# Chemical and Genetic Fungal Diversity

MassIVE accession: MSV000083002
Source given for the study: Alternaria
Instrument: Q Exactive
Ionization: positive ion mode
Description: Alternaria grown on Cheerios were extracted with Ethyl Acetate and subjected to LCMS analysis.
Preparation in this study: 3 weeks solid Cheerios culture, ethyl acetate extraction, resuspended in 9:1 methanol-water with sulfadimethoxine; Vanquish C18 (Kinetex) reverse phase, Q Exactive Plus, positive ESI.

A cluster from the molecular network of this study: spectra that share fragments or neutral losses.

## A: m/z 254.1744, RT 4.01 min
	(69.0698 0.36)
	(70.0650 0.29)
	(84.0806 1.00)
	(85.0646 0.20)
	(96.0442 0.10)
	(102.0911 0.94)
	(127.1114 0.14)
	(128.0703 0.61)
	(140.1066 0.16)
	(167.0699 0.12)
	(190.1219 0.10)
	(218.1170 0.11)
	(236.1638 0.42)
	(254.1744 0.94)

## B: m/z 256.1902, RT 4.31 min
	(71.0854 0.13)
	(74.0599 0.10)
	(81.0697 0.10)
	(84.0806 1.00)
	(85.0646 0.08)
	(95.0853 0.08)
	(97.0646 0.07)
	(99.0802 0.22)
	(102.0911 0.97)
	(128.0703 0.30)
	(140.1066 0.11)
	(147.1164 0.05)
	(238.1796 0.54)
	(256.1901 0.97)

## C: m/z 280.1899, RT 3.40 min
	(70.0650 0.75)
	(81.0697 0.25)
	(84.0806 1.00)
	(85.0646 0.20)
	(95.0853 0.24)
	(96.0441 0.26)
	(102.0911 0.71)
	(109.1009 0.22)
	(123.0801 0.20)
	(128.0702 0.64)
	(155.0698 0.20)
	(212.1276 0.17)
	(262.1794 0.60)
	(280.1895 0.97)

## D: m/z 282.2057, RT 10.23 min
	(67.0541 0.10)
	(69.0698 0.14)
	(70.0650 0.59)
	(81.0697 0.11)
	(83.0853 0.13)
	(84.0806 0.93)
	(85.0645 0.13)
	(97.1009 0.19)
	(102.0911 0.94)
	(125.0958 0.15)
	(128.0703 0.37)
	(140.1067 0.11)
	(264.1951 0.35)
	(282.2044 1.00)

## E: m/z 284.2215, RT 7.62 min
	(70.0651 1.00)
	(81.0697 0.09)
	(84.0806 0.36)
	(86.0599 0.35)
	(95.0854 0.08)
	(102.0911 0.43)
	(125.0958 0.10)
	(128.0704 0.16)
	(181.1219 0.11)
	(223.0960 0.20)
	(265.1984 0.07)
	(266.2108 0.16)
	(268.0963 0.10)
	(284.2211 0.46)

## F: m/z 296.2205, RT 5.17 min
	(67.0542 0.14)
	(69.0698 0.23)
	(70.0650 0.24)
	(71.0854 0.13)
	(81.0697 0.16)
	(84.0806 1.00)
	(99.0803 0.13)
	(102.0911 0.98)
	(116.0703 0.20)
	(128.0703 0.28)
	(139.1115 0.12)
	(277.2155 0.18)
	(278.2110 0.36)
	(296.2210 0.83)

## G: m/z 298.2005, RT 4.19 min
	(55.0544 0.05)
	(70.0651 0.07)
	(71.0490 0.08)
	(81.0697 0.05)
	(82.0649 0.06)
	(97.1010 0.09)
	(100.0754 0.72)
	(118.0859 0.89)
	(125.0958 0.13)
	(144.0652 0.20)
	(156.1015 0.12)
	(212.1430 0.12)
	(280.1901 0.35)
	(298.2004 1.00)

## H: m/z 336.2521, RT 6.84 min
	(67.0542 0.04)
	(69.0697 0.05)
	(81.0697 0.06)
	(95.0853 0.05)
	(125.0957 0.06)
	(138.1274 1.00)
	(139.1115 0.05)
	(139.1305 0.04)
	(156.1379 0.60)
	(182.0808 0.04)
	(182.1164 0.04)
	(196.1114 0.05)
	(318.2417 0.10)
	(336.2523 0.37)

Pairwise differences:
D = B +C2H2 (26.0155)
F = D +CH2 (14.0147)
G = D +O (15.9947)
D = A +C2H4 (28.0313)
H = D +C4H6 (54.0464)
E = D +H2 (2.0157)
D = C +H2 (2.0158)

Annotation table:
D: [M+H]+ of C16H27NO3. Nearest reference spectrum 1-[2-(hydroxymethyl)pyrrolidin-1-yl]-2-methyldec-8-ene-1,3-dione, O=C(C(C)C(=O)CCCCC=CC)N1CCCC1CO; the fit is partial, so an isomer is as likely.
B: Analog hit: 1-[2-(hydroxymethyl)pyrrolidin-1-yl]-2-methyldec-8-ene-1,3-dione | CC=CCCCCC(=O)C(C)C(=O)N1CCCC1CO | [M+H]+ | delta -26.0157 | -C2H2. 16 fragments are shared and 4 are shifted. Formula C14H25NO3, [M+H]+. Most simply C2H2 fewer, position undetermined. Treat the relationship as a lead only.
F: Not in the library, but it fragments like 1-[2-(hydroxymethyl)pyrrolidin-1-yl]-2-methyldec-8-ene-1,3-dione (CC=CCCCCC(=O)C(C)C(=O)N1CCCC1CO) offset by +14.0157 = +CH2. 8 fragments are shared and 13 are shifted. Formula C17H29NO3, [M+H]+. Most simply one more CH2 (methylated form or homolog), position undetermined. Treat the relationship as a lead only.
G: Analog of 1-[2-(hydroxymethyl)pyrrolidin-1-yl]-2-methyldec-8-ene-1,3-dione (CC=CCCCCC(=O)C(C)C(=O)N1CCCC1CO); mass difference +15.9949, +O. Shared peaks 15, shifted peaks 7. Ion C16H28NO4+, neutral C16H27NO4. Reads as an extra oxygen (hydroxylated or oxidized form). Treat the relationship as a lead only.
A: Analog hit: 1-[2-(hydroxymethyl)pyrrolidin-1-yl]-2-methyldec-8-ene-1,3-dione | CC=CCCCCC(=O)C(C)C(=O)N1CCCC1CO | [M+H]+ | delta -28.0313 | -C2H4. 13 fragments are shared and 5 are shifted. That gives C14H23NO3 ([M+H]+). The scaffold is a hypothesis.
H: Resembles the [M+H]+ spectrum of 1-[2-(hydroxymethyl)pyrrolidin-1-yl]-2-methyldec-8-ene-1,3-dione (CC=CCCCCC(=O)C(C)C(=O)N1CCCC1CO, m/z 282.2064); the precursor differs by +C4H6. 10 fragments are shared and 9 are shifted. So [M+H]+ of C20H33NO3. The formula is firmer than the structure.
E: The ion is C16H30NO3+. Class: Pyrrolidines. (p = 1.00)
C: The ion is C16H26NO3+. Class: Pyrrolidines. (p = 1.00)
